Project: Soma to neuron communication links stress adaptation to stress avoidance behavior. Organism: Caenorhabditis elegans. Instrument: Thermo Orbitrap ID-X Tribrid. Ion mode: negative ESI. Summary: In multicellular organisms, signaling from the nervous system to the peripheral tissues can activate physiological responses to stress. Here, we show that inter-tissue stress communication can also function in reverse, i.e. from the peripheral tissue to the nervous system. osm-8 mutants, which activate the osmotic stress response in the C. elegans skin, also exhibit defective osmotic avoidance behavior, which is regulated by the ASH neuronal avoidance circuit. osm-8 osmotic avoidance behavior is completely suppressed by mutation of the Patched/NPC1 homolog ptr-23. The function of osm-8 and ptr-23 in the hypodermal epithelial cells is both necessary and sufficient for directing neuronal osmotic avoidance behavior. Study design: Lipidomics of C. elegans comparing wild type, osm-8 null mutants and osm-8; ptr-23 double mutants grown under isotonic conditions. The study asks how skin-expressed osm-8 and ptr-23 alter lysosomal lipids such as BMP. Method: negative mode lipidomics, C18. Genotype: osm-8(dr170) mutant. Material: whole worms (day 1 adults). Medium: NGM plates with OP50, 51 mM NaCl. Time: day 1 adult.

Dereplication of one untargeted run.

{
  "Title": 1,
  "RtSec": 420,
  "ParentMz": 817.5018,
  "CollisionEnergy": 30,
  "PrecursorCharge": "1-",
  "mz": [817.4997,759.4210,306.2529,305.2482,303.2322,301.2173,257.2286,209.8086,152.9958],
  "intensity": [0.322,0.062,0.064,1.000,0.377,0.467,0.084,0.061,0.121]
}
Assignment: Level 3: PG 40:8 | C46H75O10P | [M-H]-.
Annotated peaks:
  817.4997 C46H74O10P- precursor
  305.2482 C20H33O2-
  303.2322 C20H31O2-
  301.2173 C20H29O2-
  152.9958 C3H6O5P-

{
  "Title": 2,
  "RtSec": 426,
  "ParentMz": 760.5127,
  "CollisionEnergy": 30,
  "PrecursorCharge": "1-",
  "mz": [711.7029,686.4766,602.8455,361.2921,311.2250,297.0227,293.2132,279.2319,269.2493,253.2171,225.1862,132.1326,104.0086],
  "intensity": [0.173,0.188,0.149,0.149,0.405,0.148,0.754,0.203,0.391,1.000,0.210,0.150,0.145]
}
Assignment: [M+CH3COO]- of PC 14:1_16:1, C38H72NO8P (rule-based lipid annotation).
Annotated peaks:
  686.4766 C37H69NO8P- (loss of C3H6O2)
  311.2250 C21H29NO-•
  293.2132 C18H29O3-
  269.2493 C17H33O2-
  253.2171 C16H29O2-
  225.1862 C14H25O2-

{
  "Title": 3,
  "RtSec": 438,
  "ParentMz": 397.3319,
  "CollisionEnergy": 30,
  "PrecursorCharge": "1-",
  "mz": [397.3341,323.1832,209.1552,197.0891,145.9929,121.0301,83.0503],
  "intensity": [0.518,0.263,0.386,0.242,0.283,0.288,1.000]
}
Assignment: The ion is C24H45O4-. Confidence 0.94.
Annotated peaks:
  397.3341 C24H45O4- precursor
  209.1552 C13H21O2- (loss of C11H24O2)
  121.0301 C7H5O2-
  83.0503 C5H7O-

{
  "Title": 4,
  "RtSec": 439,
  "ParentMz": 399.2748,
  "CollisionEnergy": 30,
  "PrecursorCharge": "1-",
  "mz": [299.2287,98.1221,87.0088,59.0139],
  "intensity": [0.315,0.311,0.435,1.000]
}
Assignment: The ion is C22H39O6-. Confidence 0.94.
Annotated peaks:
  87.0088 C3H3O3-
  59.0139 C2H3O2-

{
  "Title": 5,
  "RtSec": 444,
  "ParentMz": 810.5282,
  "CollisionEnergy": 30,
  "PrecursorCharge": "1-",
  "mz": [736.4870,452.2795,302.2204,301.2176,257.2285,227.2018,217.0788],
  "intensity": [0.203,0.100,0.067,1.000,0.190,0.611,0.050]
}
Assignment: C44H77NO10P-; most likely C42H74NO8P as [M+CH3COO]-. No structure assigned. Likely class: Glycerophospholipids. Confidence 1.00.
Annotated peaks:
  452.2795 C21H43NO7P-
  301.2176 C20H29O2-
  227.2018 C14H27O2-

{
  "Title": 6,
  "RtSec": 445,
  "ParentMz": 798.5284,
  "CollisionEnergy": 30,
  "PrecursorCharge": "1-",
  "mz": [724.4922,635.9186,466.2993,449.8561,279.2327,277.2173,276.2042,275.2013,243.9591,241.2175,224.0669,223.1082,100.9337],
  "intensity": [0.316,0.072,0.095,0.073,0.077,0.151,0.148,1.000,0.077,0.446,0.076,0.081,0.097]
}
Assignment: Lipid: PC 15:0_18:4 (C41H74NO8P, [M+CH3COO]-).
Annotated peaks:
  724.4922 C40H71NO8P- (loss of C3H6O2)
  279.2327 C18H31O2-
  277.2173 C18H29O2-
  275.2013 C18H27O2-
  241.2175 C15H29O2-

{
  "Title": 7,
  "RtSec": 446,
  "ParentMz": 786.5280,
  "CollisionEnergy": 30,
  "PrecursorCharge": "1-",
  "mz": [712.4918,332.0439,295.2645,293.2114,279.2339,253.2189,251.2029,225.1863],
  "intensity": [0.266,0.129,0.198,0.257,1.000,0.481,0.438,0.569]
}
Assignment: Fragments are those of a phosphatidylcholine. Mass fits PC 14:1_18:2, C40H74NO8P, as [M+CH3COO]-.
Annotated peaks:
  712.4918 C39H71NO8P- (loss of C3H6O2)
  295.2645 C19H35O2-
  293.2114 C18H29O3-
  279.2339 C18H31O2-
  225.1863 C14H25O2-

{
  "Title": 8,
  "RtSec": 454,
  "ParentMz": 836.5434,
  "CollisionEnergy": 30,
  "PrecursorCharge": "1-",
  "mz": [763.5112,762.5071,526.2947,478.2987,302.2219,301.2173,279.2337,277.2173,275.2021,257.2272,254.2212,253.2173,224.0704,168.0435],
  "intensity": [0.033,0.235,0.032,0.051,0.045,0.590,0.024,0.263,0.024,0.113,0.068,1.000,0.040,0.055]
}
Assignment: PC 36:6, C44H76NO8P, [M+CH3COO]-; phosphatidylcholine by its class-specific fragments.
Annotated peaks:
  762.5071 C43H73NO8P- (loss of C3H6O2)
  301.2173 C20H29O2-
  277.2173 C18H29O2-
  257.2272 C19H29-
  253.2173 C16H29O2-
  168.0435 C4H11NO4P-

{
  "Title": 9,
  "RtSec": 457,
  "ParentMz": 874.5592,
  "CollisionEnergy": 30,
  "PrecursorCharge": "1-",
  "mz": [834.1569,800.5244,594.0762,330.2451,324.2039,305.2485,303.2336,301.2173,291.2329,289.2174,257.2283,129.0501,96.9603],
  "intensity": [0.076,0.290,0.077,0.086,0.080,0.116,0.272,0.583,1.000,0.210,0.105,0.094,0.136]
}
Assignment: [M+CH3COO]- of PC 39:8, C47H78NO8P (rule-based lipid annotation).
Annotated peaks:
  800.5244 C46H75NO8P- (loss of C3H6O2)
  305.2485 C20H33O2-
  303.2336 C20H31O2-
  301.2173 C20H29O2-
  291.2329 C19H31O2-
  289.2174 C19H29O2-
  257.2283 C19H29-

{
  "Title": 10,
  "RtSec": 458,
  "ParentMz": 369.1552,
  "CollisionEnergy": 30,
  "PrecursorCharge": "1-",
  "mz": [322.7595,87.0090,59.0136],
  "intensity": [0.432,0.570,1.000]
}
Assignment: The ion is C18H25O8-. Confidence 0.92.
Annotated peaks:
  87.0090 C3H3O3-
  59.0136 C2H3O2-

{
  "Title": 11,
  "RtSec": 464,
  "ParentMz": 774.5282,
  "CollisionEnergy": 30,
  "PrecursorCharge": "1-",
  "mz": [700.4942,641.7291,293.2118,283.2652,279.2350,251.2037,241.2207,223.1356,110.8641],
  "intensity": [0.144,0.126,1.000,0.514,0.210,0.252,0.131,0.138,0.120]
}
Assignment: The ion is C41H77NO10P-. Likely class: Glycerophospholipids. Confidence 0.98.
Annotated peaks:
  700.4942 C38H71NO8P- (loss of C3H6O2)
  293.2118 C18H29O3-
  283.2652 C18H35O2-

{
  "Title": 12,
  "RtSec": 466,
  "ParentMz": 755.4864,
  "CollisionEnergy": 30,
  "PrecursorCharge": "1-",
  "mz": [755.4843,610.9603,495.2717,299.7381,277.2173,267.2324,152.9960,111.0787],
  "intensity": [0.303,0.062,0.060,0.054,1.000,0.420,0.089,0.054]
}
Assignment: Lipid: PG 17:1_18:3 (C41H73O10P, [M-H]-). Double-bond positions are not determined.
Annotated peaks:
  755.4843 C41H72O10P- precursor
  495.2717 C23H44O9P-
  277.2173 C18H29O2-
  267.2324 C17H31O2-
  152.9960 C3H6O5P-
